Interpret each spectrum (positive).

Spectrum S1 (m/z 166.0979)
96.082 1
123.055 2 C6H7N2O+ (loss of C2H5N)
124.087 47 C6H10N3+ (loss of C2H2O)
125.079 11
148.109 2
149.078 2
149.095 2
166.097 100 precursor
Annotation: C8H12N3O+; most likely C8H11N3O as [M+H]+. No structure assigned. Likely class: Organonitrogen compounds. RT = 577 s.
Chance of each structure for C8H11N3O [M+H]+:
N-(4,6-dimethylpyrimidin-2-yl)acetamide, CC(=O)Nc1nc(C)cc(C)n1: 0.05
N-(2,5-dimethylpyrimidin-4-yl)acetamide, CC(=O)Nc1nc(C)ncc1C (in silico): 0.05
other: 0.90

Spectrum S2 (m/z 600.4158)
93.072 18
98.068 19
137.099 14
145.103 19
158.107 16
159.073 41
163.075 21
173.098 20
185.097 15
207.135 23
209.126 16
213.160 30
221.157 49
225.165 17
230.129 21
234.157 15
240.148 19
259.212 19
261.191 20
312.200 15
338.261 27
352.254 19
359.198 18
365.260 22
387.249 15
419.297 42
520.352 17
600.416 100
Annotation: Unknown. RT = 471 s

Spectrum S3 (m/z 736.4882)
95.082 4
97.099 9
111.078 9
192.187 7
261.220 20 C18H29O+
333.238 10
524.097 6
525.500 10 C37H65O+
550.136 11
592.437 4
595.464 100
596.490 19
597.976 5
600.253 3
600.628 3
685.278 11
736.498 33 precursor
Annotation: Composition C41H71NO8P+; not identified further. Likely class: Glycerophospholipids. RT = 495 s

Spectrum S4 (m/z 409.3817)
95.086 17 C7H11+
107.087 21
109.100 11 C8H13+
111.118 4
121.096 4
123.116 8 C9H15+
135.117 13 C10H15+
137.131 7
147.114 7
149.130 11
161.133 6
165.163 4 C12H21+
175.147 6 C13H19+
177.160 8
189.164 8 C14H21+
191.179 25 C14H23+
201.161 5
203.179 7 C15H23+
205.193 23 C15H25+
215.184 7
217.195 15 C16H25+ (loss of C14H24)
219.209 14 C16H27+ (loss of C14H22)
257.224 5
259.239 5
313.286 4
325.298 5
353.325 4
409.380 100 precursor
Annotation: Composition C30H49+; not identified further. RT = 475 s

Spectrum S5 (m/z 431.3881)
71.085 7 C5H11+
111.114 14
113.129 14
165.090 100 C10H13O2+
431.385 89 precursor
Annotation: Composition C29H51O2+; not identified further. RT = 535 s

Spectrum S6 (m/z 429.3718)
85.099 1
109.098 2
119.083 1
121.102 1
149.098 3
159.078 1
163.110 4
165.091 36 C10H13O2+
165.114 2
167.015 1
175.111 6 C12H15O+
177.089 6
177.134 3
189.126 2
191.104 6
205.123 6 C13H17O2+
206.117 1
219.142 4
233.156 1
233.184 1
247.177 2
261.191 1
275.194 1
303.235 2
383.363 2
401.350 3
411.370 3
429.371 100 precursor
Annotation: Composition C29H49O2+; not identified further. RT = 572 s

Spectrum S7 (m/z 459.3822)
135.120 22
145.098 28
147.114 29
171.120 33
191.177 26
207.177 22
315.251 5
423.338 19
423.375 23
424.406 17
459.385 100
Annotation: Not annotated. RT = 495 s

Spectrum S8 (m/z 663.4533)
233.035 5
251.052 15
280.786 4
307.109 8
327.078 31
360.238 2
383.139 54 C22H24O4P+
384.144 2
439.204 48 C26H32O4P+
440.209 2
494.284 3
495.150 3
495.263 100 C30H40O4P+ (loss of C12H24)
495.310 3
496.270 15 C30H41O4P+•
513.282 2
551.326 67 C34H48O4P+ (loss of C8H16)
552.336 6
555.461 2
566.148 4
607.393 44 C38H56O4P+ (loss of C4H8)
608.019 2
663.456 79 precursor
Annotation: [M+H]+ of C42H63O4P. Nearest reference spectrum Tris(2,4-di-tert-butylphenyl)phosphate, CC(C)(C)c1ccc(OP(=O)(Oc2ccc(C(C)(C)C)cc2C(C)(C)C)Oc2ccc(C(C)(C)C)cc2C(C)(C)C)c(C(C)(C)C)c1; the fit is partial, so an isomer is as likely. Class: Organic acids and derivatives / Organic phosphoric acids and derivatives. RT = 609 s

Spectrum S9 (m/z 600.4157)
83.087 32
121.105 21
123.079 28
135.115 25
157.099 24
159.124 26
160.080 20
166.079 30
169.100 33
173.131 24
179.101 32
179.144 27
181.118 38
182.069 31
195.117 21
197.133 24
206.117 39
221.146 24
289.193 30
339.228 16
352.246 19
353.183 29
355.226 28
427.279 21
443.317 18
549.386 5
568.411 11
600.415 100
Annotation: Not annotated. RT = 468 s

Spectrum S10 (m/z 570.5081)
83.887 3
97.101 5 C7H13+
111.116 5 C8H15+
142.156 3
250.258 5
256.836 5
260.246 5
262.262 32
272.261 5
279.798 4
280.264 4 C18H34NO+
281.250 4
298.275 10 C18H36NO2+
301.177 6
314.268 4 C18H36NO3+
504.492 4
534.489 4 C34H64NO3+ (loss of 2 H2O)
552.498 67 C34H66NO4+ (loss of H2O)
570.507 100 precursor
Annotation: Composition C34H68NO5+; not identified further. Likely class: Sphingolipids. RT = 529 s

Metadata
Source: Rosmarinus officinalis
Instrument: Maxis II qTOF
This injection: setting: plant zone 6; method: Maxis II qTOF; material: leaf
Title: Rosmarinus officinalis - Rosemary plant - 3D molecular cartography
